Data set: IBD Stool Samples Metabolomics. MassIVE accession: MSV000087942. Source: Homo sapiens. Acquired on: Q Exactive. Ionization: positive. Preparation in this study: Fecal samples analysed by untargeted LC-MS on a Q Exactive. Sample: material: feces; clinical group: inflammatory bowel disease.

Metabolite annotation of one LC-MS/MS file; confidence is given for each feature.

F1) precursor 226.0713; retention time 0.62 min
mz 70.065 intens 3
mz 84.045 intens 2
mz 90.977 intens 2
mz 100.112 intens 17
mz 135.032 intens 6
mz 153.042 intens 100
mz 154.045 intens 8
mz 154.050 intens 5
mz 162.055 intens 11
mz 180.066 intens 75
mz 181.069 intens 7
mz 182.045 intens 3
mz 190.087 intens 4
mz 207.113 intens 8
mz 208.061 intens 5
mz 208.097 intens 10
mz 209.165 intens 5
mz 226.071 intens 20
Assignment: Ion C10H12NO5+, likely [M+H]+ of C10H11NO5; structure open. Likely class: Carboxylic acids and derivatives. Confidence 0.98.
Ranked candidates for C10H11NO5 [M+H]+: CC(Nc1cc(C(=O)O)ccc1O)C(=O)O: 0.30; not listed: 0.70
Peaks: 226.071 = C10H12NO5+ precursor; 208.061 = C10H10NO4+ loss of H2O; 180.066 = C9H10NO3+ loss of CH2O2; 162.055 = C9H8NO2+ loss of CH2O2 + H2O; 154.050 = C7H8NO3+ loss of C3H4O2; 153.042 = C7H7NO3+•

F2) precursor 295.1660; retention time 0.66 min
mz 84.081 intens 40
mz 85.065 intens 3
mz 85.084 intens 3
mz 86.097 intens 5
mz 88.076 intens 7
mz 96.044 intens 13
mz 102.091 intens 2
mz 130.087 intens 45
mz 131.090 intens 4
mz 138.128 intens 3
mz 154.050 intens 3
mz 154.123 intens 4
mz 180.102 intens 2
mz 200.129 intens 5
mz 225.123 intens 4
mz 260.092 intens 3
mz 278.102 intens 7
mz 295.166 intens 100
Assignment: Composition C15H23N2O4+; not identified further. Likely class: Carboxylic acids and derivatives. Confidence 0.92.
Peaks: 295.166 = C15H23N2O4+ precursor; 225.123 = C11H17N2O3+ loss of C4H6O; 200.129 = C10H18NO3+ loss of C5H5NO; 180.102 = C10H14NO2+; 154.123 = C9H16NO+; 154.050 = C7H8NO3+; 138.128 = C9H16N+; 130.087 = C6H12NO2+; 102.091 = C5H12NO+; 96.044 = C5H6NO+; 88.076 = C4H10NO+; 86.097 = C5H12N+; 85.065 = C5H9O+; 84.081 = C5H10N+

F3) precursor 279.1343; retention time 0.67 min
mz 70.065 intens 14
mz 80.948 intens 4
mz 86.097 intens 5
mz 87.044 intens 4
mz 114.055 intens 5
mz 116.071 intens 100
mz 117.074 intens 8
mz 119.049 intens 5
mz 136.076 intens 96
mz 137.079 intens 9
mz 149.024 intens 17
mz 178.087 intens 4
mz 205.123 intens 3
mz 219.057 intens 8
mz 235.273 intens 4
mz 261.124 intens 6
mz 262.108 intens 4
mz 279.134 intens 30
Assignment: Putatively tyrosyl-proline (C14H18N2O4, [M+H]+): NC(Cc1ccc(O)cc1)C(=O)N1CCCC1C(=O)O. Belongs to Organic acids and derivatives > Carboxylic acids and derivatives.
Peaks: 279.134 = C14H19N2O4+ precursor; 262.108 = C14H16NO4+ loss of NH3; 149.024 = C8H5O3+; 136.076 = C8H10NO+ tyrosine immonium; 119.049 = C8H7O+; 116.071 = C5H10NO2+ (*N1CCCC1C(=O)O); 114.055 = C5H8NO2+ (*N1CCCC1C(=O)O); 86.097 = C5H12N+; 70.065 = C4H8N+ pyrrolinium (proline/pyrrolidine immonium)

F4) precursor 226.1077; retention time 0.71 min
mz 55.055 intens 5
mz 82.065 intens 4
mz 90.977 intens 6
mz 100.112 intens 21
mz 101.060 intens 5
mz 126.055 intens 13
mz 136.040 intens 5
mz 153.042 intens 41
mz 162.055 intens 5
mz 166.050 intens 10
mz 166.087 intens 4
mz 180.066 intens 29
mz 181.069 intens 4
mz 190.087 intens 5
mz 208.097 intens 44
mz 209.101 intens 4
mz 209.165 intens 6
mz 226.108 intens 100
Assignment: Ion C11H16NO4+, likely [M+H]+ of C11H15NO4; structure open. Likely class: Benzene and substituted derivatives. Confidence 0.96.
Ranked candidates for C11H15NO4 [M+H]+: CC(O)C(C)Nc1cc(C(=O)O)ccc1O (in silico): 0.15; not listed: 0.85
Peaks: 226.108 = C11H16NO4+ precursor; 208.097 = C11H14NO3+ loss of H2O; 190.087 = C11H12NO2+ loss of 2 H2O; 180.066 = C9H10NO3+ loss of C2H6O; 166.087 = C9H12NO2+ loss of C2H4O2; 166.050 = C8H8NO3+ loss of C3H8O; 162.055 = C9H8NO2+ loss of C2H8O2; 153.042 = C7H7NO3+•; 136.040 = C7H6NO2+ loss of C4H10O2; 126.055 = C6H8NO2+; 101.060 = C5H9O2+; 82.065 = C5H8N+; 55.055 = C4H7+

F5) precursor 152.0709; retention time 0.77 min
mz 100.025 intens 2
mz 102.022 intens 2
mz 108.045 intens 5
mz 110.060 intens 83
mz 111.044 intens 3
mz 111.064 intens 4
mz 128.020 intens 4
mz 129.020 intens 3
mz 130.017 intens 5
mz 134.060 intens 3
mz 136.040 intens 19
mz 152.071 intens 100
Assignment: Tentative: Acetaminophen (C8H9NO2, [M+H]+), CC(=O)Nc1ccc(O)cc1, or a close isomer. Alternative with the same formula: 3-Acetamidophenol (CC(=O)Nc1cccc(O)c1).
Peaks: 152.071 = C8H10NO2+ precursor; 134.060 = C8H8NO+ loss of H2O; 111.044 = C6H7O2+ loss of C2H3N; 110.060 = C6H8NO+ loss of C2H2O

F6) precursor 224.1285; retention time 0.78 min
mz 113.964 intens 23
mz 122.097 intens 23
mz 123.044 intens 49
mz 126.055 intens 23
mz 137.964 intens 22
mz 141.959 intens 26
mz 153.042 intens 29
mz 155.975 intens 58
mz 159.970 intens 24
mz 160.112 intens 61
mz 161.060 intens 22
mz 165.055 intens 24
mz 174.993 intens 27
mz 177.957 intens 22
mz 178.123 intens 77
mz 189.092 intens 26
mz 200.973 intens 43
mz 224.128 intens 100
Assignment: Composition C12H18NO3+; not identified further. Likely class: Carboxylic acids and derivatives. Confidence 1.00.
Peaks: 224.128 = C12H18NO3+ precursor; 189.092 = C12H13O2+ loss of H2O + NH3; 178.123 = C11H16NO+ loss of CH2O2; 165.055 = C9H9O3+ loss of C3H9N; 161.060 = C10H9O2+ loss of C2H9NO; 160.112 = C11H14N+ loss of CH2O2 + H2O; 153.042 = C7H7NO3+•; 126.055 = C6H8NO2+ loss of C6H10O; 123.044 = C7H7O2+; 122.097 = C8H12N+

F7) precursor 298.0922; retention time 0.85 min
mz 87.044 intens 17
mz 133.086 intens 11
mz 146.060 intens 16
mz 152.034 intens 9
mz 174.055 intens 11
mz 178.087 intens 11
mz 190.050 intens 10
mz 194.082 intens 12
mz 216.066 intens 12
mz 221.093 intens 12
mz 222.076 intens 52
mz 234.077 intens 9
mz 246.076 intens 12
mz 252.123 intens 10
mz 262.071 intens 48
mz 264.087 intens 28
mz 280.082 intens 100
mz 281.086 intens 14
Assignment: Composition C13H16NO7+; not identified further. Confidence 1.00.
Peaks: 280.082 = C13H14NO6+ loss of H2O; 262.071 = C13H12NO5+ loss of 2 H2O; 234.077 = C12H12NO4+ loss of CH2O2 + H2O; 222.076 = C11H12NO4+ loss of C2H4O3; 216.066 = C12H10NO3+ loss of CH6O4; 194.082 = C10H12NO3+; 190.050 = C10H8NO3+; 178.087 = C10H12NO2+; 174.055 = C10H8NO2+; 152.034 = C7H6NO3+; 146.060 = C9H8NO+; 87.044 = C4H7O2+

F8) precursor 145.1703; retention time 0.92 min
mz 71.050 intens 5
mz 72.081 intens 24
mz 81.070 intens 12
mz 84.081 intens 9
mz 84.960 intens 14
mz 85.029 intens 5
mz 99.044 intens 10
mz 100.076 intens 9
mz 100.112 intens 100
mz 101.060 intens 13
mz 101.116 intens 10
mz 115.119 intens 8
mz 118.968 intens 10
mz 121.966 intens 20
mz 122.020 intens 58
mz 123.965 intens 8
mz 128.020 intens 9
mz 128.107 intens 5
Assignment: Ion C8H21N2+, likely [M+H]+ of C8H20N2; structure open. Likely class: Organonitrogen compounds. Confidence 0.92.
Peaks: 100.112 = C6H14N+ loss of C2H7N; 72.081 = C4H10N+ loss of C4H11N

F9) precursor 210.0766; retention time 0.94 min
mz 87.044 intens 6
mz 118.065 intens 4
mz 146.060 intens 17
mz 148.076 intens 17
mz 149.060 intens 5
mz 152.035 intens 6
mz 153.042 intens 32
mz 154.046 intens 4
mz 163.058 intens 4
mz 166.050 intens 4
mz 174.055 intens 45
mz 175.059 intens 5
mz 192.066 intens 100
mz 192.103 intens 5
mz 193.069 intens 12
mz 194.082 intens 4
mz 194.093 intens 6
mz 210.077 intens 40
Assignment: Ion C10H12NO4+, likely [M+H]+ of C10H11NO4; structure open. Confidence 0.92.
Ranked candidates for C10H11NO4 [M+H]+: CC(=O)CNc1cc(C(=O)O)ccc1O: 0.24; not listed: 0.76
Peaks: 210.077 = C10H12NO4+ precursor; 192.066 = C10H10NO3+ loss of H2O; 174.055 = C10H8NO2+ loss of 2 H2O; 166.050 = C8H8NO3+ loss of C2H4O; 153.042 = C7H7NO3+•; 152.035 = C7H6NO3+ loss of C3H6O; 149.060 = C9H9O2+ loss of CH3NO2; 148.076 = C9H10NO+ loss of CH2O3; 146.060 = C9H8NO+ loss of CH2O2 + H2O; 87.044 = C4H7O2+

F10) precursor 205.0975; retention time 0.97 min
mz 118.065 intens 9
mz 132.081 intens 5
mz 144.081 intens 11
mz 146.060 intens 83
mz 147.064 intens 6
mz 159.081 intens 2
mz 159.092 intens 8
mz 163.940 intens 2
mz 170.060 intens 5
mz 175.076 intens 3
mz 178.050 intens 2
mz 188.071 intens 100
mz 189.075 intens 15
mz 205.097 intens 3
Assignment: C11H12N2O2, seen as [M+H]+. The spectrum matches Tryptophan, [nH]1cc(CC(N)C(=O)O)c2ccccc12 (MSI level 2). Ambiguous: O=C(O)CNCc1c[nH]c2ccccc12 fits too. Compound class: Organoheterocyclic compounds > Indoles and derivatives.
Peaks: 205.097 = C11H13N2O2+ precursor; 188.071 = C11H10NO2+ loss of NH3; 170.060 = C11H8NO+ loss of H2O + NH3; 159.092 = C10H11N2+ loss of CH2O2; 146.060 = C9H8NO+ loss of C2H5NO; 144.081 = C10H10N+ loss of CH3NO2; 132.081 = C9H10N+ loss of C2H3NO2; 118.065 = C8H8N+ loss of C3H5NO2

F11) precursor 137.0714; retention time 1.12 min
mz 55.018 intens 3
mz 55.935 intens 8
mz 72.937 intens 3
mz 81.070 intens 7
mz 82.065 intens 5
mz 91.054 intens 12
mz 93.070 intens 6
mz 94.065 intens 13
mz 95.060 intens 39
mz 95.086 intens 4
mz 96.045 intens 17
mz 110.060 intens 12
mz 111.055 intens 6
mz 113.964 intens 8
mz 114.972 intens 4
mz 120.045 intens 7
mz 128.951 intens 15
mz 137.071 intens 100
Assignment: Composition C7H9N2O+; not identified further. Confidence 0.91.
Peaks: 137.071 = C7H9N2O+ precursor; 120.045 = C7H6NO+ loss of NH3; 111.055 = C5H7N2O+ loss of C2H2; 110.060 = C6H8NO+ loss of HCN; 96.045 = C5H6NO+ loss of C2H3N; 95.060 = C5H7N2+ loss of C2H2O; 94.065 = C6H8N+ loss of HNCO; 82.065 = C5H8N+ loss of C2HNO; 81.070 = C6H9+ loss of CN2O; 55.018 = C3H3O+ loss of C4H6N2

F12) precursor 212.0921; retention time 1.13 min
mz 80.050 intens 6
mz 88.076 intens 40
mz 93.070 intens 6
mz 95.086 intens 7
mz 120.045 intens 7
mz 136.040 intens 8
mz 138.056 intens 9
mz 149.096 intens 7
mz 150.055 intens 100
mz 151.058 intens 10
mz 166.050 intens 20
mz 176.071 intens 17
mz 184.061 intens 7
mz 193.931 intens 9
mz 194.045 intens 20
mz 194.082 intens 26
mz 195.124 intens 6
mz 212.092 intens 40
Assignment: Ion C10H14NO4+, likely [M+H]+ of C10H13NO4; structure open. Confidence 0.92.
Peaks: 212.092 = C10H14NO4+ precursor; 194.082 = C10H12NO3+ loss of H2O; 184.061 = C8H10NO4+ loss of C2H4; 176.071 = C10H10NO2+ loss of 2 H2O; 166.050 = C8H8NO3+ loss of C2H6O; 150.055 = C8H8NO2+ loss of C2H6O2; 138.056 = C7H8NO2+ loss of C3H6O2; 136.040 = C7H6NO2+ loss of C3H8O2; 120.045 = C7H6NO+ loss of C3H8O3; 95.086 = C7H11+; 93.070 = C7H9+; 88.076 = C4H10NO+; 80.050 = C5H6N+

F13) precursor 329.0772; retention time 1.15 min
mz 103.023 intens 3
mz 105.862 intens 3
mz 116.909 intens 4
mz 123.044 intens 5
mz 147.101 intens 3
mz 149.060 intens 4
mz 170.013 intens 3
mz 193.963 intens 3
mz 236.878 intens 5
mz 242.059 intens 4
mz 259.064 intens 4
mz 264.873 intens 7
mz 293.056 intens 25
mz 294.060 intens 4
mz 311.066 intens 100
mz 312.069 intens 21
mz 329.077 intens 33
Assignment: Ion C16H13N2O6+, likely [M+H]+ of C16H12N2O6; structure open. Confidence 0.92.
Ranked candidates for C16H12N2O6 [M+H]+: Actinocin, Cc1c2oc3c(C)ccc(C(=O)O)c3nc-2c(C(=O)O)c(N)c1=O: 0.16; O=C(O)c1cccc(N=CC=Nc2cccc(C(=O)O)c2O)c1O: 0.10; O=C(O)c1cc(N=CC=Nc2ccc(O)c(C(=O)O)c2)ccc1O: 0.05; O=C(O)c1ccc(N=CC=Nc2ccc(C(=O)O)c(O)c2)cc1O: 0.04; not listed: 0.65
Peaks: 329.077 = C16H13N2O6+ precursor; 311.066 = C16H11N2O5+ loss of H2O; 293.056 = C16H9N2O4+ loss of 2 H2O; 123.044 = C7H7O2+

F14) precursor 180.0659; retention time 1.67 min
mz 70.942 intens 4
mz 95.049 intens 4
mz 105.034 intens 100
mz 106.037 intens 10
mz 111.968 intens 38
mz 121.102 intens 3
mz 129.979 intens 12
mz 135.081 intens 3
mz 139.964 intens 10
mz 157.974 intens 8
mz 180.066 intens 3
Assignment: Composition C9H10NO3+; not identified further. Likely class: Benzene and substituted derivatives. Confidence 1.00.
Peaks: 180.066 = C9H10NO3+ precursor; 105.034 = C7H5O+ loss of C2H5NO2; 95.049 = C6H7O+ loss of C3H3NO2

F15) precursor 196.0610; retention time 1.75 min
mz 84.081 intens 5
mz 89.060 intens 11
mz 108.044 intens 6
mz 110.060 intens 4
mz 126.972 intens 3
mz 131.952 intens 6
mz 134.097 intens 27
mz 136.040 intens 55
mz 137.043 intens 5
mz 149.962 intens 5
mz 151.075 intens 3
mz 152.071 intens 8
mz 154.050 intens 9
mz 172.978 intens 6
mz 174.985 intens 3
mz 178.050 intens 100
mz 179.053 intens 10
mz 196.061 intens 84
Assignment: C9H9NO4, seen as [M+H]+; assigned to N-Acetyl Mesalazine, CC(=O)Nc1ccc(O)c(C(=O)O)c1. Likely class: Benzene and substituted derivatives. Confidence 0.90.
Ranked candidates for C9H9NO4 [M+H]+: N-Acetyl Mesalazine, CC(=O)Nc1ccc(O)c(C(=O)O)c1: 0.90; not listed: 0.10
Peaks: 196.061 = C9H10NO4+ precursor; 178.050 = C9H8NO3+ loss of H2O; 154.050 = C7H8NO3+ loss of C2H2O; 152.071 = C8H10NO2+ loss of CO2; 136.040 = C7H6NO2+ loss of C2H4O2; 108.044 = C6H6NO+ loss of C3H4O3

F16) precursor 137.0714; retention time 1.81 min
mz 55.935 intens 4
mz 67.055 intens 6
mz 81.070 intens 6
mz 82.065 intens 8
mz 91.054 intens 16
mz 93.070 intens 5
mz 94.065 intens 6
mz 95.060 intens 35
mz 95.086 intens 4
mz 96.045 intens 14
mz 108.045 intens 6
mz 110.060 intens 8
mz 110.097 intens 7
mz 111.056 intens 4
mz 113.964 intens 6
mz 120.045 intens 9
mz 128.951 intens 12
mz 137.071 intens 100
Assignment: Composition C7H9N2O+; not identified further. Confidence 0.91.
Peaks: 137.071 = C7H9N2O+ precursor; 120.045 = C7H6NO+ loss of NH3; 111.056 = C5H7N2O+ loss of C2H2; 110.060 = C6H8NO+ loss of HCN; 108.045 = C6H6NO+ loss of CH3N; 96.045 = C5H6NO+ loss of C2H3N; 95.060 = C5H7N2+ loss of C2H2O; 94.065 = C6H8N+ loss of HNCO; 82.065 = C5H8N+ loss of C2HNO; 81.070 = C6H9+ loss of CN2O; 67.055 = C5H7+ loss of C2H2N2O

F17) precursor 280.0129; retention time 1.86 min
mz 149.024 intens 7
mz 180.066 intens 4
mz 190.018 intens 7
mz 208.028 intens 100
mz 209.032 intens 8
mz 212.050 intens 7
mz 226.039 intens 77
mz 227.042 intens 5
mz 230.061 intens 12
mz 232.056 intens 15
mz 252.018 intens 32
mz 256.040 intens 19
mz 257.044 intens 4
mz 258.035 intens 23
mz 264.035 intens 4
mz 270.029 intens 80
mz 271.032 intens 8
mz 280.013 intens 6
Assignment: No confident match or formula.

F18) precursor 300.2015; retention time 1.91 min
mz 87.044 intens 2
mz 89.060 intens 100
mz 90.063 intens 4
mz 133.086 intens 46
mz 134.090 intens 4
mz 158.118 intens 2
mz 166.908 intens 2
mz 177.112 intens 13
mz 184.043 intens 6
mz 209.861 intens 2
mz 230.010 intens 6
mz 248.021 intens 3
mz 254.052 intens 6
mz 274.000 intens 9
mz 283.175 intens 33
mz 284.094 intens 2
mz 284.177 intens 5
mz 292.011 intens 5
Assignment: C12H26O7, seen as [M+NH4]+; assigned to Hexaethylene glycol, OCCOCCOCCOCCOCCOCCO. Likely class: Organooxygen compounds. Confidence 0.91.
Ranked candidates for C12H26O7 [M+NH4]+: Hexaethylene glycol, OCCOCCOCCOCCOCCOCCO: 0.91; not listed: 0.09
Peaks: 283.175 = C12H27O7+ loss of NH3; 133.086 = C6H13O3+ (*CCOCCOCCO); 89.060 = C4H9O2+ (*CCOCCO)

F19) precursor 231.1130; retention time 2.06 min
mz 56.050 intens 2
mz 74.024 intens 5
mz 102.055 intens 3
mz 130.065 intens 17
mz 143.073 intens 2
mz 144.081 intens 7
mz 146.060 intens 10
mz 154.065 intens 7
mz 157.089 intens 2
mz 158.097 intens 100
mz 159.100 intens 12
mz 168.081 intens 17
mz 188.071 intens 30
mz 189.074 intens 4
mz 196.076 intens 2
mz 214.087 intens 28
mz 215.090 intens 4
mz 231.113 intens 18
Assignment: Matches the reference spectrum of Tetrahydroharman-3-carboxylic acid. Formula C13H14N2O2, ion [M+H]+, structure CC1NC(C(=O)O)Cc2c1[nH]c1ccccc21. (Alkaloids and derivatives / Harmala alkaloids).
Peaks: 231.113 = C13H15N2O2+ precursor; 214.087 = C13H12NO2+ loss of NH3; 196.076 = C13H10NO+ loss of H2O + NH3; 188.071 = C11H10NO2+ loss of C2H5N; 168.081 = C12H10N+ loss of CH5NO2; 158.097 = C11H12N+ loss of C2H3NO2; 154.065 = C11H8N+ loss of C2H7NO2; 146.060 = C9H8NO+ loss of C4H7NO; 144.081 = C10H10N+ loss of C3H5NO2; 130.065 = C9H8N+ indolylmethyl (quinolinium); 102.055 = C4H8NO2+; 74.024 = C2H4NO2+; 56.050 = C3H6N+

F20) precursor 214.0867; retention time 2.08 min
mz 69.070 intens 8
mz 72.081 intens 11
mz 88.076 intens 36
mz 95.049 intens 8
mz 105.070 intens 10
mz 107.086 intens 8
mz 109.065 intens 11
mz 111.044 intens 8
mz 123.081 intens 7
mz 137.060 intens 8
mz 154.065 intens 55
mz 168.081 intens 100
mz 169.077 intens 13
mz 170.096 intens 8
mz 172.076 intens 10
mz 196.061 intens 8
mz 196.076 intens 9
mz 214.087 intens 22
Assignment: Composition C13H12NO2+; not identified further. Confidence 0.99.
Peaks: 214.087 = C13H12NO2+ precursor; 196.076 = C13H10NO+ loss of H2O; 172.076 = C11H10NO+ loss of C2H2O; 170.096 = C12H12N+ loss of CO2; 168.081 = C12H10N+ loss of CH2O2; 154.065 = C11H8N+ loss of C2H4O2; 137.060 = C8H9O2+ loss of C5H3N; 111.044 = C6H7O2+; 109.065 = C7H9O+; 105.070 = C8H9+; 95.049 = C6H7O+

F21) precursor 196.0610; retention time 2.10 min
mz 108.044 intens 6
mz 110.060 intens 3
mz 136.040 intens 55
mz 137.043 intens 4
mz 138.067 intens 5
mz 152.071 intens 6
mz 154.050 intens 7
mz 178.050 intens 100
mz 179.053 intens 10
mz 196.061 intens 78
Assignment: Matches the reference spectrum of N-Acetyl Mesalazine. Formula C9H9NO4, ion [M+H]+, structure CC(=O)Nc1ccc(O)c(C(=O)O)c1.
Peaks: 196.061 = C9H10NO4+ precursor; 178.050 = C9H8NO3+ loss of H2O; 154.050 = C7H8NO3+ loss of C2H2O; 152.071 = C8H10NO2+ loss of CO2; 136.040 = C7H6NO2+ loss of C2H4O2; 108.044 = C6H6NO+ loss of C3H4O3

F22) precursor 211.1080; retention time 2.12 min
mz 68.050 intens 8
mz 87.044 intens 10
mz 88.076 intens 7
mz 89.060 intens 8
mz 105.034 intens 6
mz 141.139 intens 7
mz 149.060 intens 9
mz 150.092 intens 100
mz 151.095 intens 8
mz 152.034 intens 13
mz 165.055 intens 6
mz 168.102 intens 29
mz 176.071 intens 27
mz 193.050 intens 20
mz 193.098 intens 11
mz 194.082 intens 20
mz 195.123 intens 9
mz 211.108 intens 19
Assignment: Ion C10H15N2O3+, likely [M+H]+ of C10H14N2O3; structure open. Confidence 0.91.
Ranked candidates for C10H14N2O3 [M+H]+: NC(=O)c1ccn(CCCCC(=O)O)c1 (in silico): 0.10; not listed: 0.90
Peaks: 211.108 = C10H15N2O3+ precursor; 194.082 = C10H12NO3+ loss of NH3; 193.098 = C10H13N2O2+ loss of H2O; 176.071 = C10H10NO2+ loss of H2O + NH3; 168.102 = C9H14NO2+ loss of HNCO; 165.055 = C9H9O3+ loss of CH6N2; 152.034 = C7H6NO3+ loss of C3H9N; 150.092 = C9H12NO+ loss of CH3NO2; 149.060 = C9H9O2+ loss of CH6N2O; 105.034 = C7H5O+; 89.060 = C4H9O2+; 88.076 = C4H10NO+; 87.044 = C4H7O2+; 68.050 = C4H6N+

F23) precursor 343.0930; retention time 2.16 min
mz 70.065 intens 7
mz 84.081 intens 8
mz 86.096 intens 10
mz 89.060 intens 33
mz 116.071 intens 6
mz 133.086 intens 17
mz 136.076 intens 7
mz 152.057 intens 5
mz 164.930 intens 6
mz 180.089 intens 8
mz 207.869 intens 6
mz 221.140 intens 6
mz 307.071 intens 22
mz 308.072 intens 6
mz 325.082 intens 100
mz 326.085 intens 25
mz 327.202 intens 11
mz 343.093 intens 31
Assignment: Composition C17H15N2O6+; not identified further. Confidence 0.95.
Peaks: 343.093 = C17H15N2O6+ precursor; 325.082 = C17H13N2O5+ loss of H2O; 307.071 = C17H11N2O4+ loss of 2 H2O; 136.076 = C8H10NO+; 70.065 = C4H8N+

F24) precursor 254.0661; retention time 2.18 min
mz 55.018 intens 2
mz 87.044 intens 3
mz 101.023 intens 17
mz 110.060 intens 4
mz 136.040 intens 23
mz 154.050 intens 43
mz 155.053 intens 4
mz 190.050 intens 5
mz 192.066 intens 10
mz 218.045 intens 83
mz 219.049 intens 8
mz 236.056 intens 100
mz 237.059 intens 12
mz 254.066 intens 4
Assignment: Ion C11H12NO6+, likely [M+H]+ of C11H11NO6; structure open. Likely class: Benzene and substituted derivatives. Confidence 1.00.
Ranked candidates for C11H11NO6 [M+H]+: 5-(3-carboxypropanoylamino)-2-hydroxybenzoic acid, O=C(O)CCC(=O)Nc1ccc(O)c(C(=O)O)c1: 0.49; 4-(3-carboxypropanoylamino)-2-hydroxybenzoic acid, O=C(O)CCC(=O)Nc1ccc(C(=O)O)c(O)c1: 0.12; not listed: 0.39
Peaks: 254.066 = C11H12NO6+ precursor; 236.056 = C11H10NO5+ loss of H2O; 218.045 = C11H8NO4+ loss of 2 H2O; 192.066 = C10H10NO3+ loss of CH2O3; 190.050 = C10H8NO3+ loss of CH2O2 + H2O; 154.050 = C7H8NO3+; 136.040 = C7H6NO2+; 101.023 = C4H5O3+

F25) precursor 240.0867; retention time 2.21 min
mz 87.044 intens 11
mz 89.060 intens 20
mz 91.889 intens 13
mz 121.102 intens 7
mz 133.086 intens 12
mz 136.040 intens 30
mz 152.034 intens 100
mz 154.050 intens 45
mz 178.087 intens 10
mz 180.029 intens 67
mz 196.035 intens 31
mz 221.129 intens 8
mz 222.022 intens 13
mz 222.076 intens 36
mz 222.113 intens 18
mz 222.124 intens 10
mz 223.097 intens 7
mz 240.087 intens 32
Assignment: Ion C11H14NO5+, likely [M+H]+ of C11H13NO5; structure open. Likely class: Benzene and substituted derivatives. Confidence 0.96.
Ranked candidates for C11H13NO5 [M+H]+: CC(O)CC(=O)Nc1ccc(O)c(C(=O)O)c1 (in silico): 0.08; O=C(CCCO)Nc1ccc(O)c(C(=O)O)c1 (in silico): 0.07; not listed: 0.85
Peaks: 240.087 = C11H14NO5+ precursor; 222.076 = C11H12NO4+ loss of H2O; 180.029 = C8H6NO4+ loss of C3H8O; 178.087 = C10H12NO2+ loss of CH2O3; 154.050 = C7H8NO3+ loss of C4H6O2; 152.034 = C7H6NO3+ loss of C4H8O2; 136.040 = C7H6NO2+; 121.102 = C9H13+; 89.060 = C4H9O2+; 87.044 = C4H7O2+

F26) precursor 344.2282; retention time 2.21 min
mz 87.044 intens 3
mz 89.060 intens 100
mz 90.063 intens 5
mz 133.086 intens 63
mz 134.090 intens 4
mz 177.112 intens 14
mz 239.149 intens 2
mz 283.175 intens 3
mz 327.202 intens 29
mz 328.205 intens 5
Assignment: C14H30O8, seen as [M+NH4]+; assigned to heptaethylene glycol, OCCOCCOCCOCCOCCOCCOCCO. Likely class: Organooxygen compounds. Confidence 0.96.
Ranked candidates for C14H30O8 [M+NH4]+: heptaethylene glycol, OCCOCCOCCOCCOCCOCCOCCO: 0.96; not listed: 0.04
Peaks: 327.202 = C14H31O8+ loss of NH3; 177.112 = C8H17O4+ (*CCOCCOCCOCCO); 133.086 = C6H13O3+ (*CCOCCOCCO); 89.060 = C4H9O2+ (*CCOCCO)

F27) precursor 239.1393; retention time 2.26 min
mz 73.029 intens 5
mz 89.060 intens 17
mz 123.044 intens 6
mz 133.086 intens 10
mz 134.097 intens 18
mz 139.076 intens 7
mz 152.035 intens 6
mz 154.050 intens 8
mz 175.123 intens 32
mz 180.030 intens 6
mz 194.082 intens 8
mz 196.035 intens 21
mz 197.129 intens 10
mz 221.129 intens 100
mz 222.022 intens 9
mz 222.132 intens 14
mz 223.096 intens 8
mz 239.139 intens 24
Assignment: Composition C12H19N2O3+; not identified further. Confidence 0.99.
Peaks: 239.139 = C12H19N2O3+ precursor; 221.129 = C12H17N2O2+ loss of H2O; 197.129 = C10H17N2O2+ loss of C2H2O; 194.082 = C10H12NO3+ loss of C2H7N; 175.123 = C11H15N2+ loss of CH2O2 + H2O; 154.050 = C7H8NO3+ loss of C5H11N; 152.035 = C7H6NO3+ loss of C5H13N; 139.076 = C8H11O2+; 134.097 = C9H12N+; 123.044 = C7H7O2+; 73.029 = C3H5O2+

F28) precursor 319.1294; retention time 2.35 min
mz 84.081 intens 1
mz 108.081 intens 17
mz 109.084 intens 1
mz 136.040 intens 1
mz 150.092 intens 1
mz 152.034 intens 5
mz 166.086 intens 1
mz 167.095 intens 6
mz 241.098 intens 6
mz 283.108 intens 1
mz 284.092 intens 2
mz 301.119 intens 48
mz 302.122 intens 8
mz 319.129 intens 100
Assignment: Best ion formula, uncertain: C16H19N2O5+. This ion alone may not settle the call. Confidence 0.69.
Peaks: 319.129 = C16H19N2O5+ precursor; 301.119 = C16H17N2O4+ loss of H2O; 284.092 = C16H14NO4+ loss of H2O + NH3; 241.098 = C14H13N2O2+ loss of C2H6O3; 167.095 = C9H13NO2+•; 152.034 = C7H6NO3+; 108.081 = C7H10N+

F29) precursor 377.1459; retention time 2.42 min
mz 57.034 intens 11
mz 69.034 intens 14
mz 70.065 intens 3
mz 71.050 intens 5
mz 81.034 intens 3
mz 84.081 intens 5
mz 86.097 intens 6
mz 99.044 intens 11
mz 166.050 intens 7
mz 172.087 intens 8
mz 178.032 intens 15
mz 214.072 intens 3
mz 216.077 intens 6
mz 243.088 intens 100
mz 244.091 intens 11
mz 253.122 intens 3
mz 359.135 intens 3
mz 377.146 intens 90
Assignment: C17H20N4O6, [M+H]+: Riboflavin or an isomer (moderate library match). Cc1cc2nc3c(=O)[nH]c(=O)nc-3n(CC(O)C(O)C(O)CO)c2cc1C.
Peaks: 377.146 = C17H21N4O6+ precursor; 216.077 = C11H10N3O2+; 172.087 = C10H10N3+; 99.044 = C5H7O2+; 71.050 = C4H7O+; 69.034 = C4H5O+; 57.034 = C3H5O+
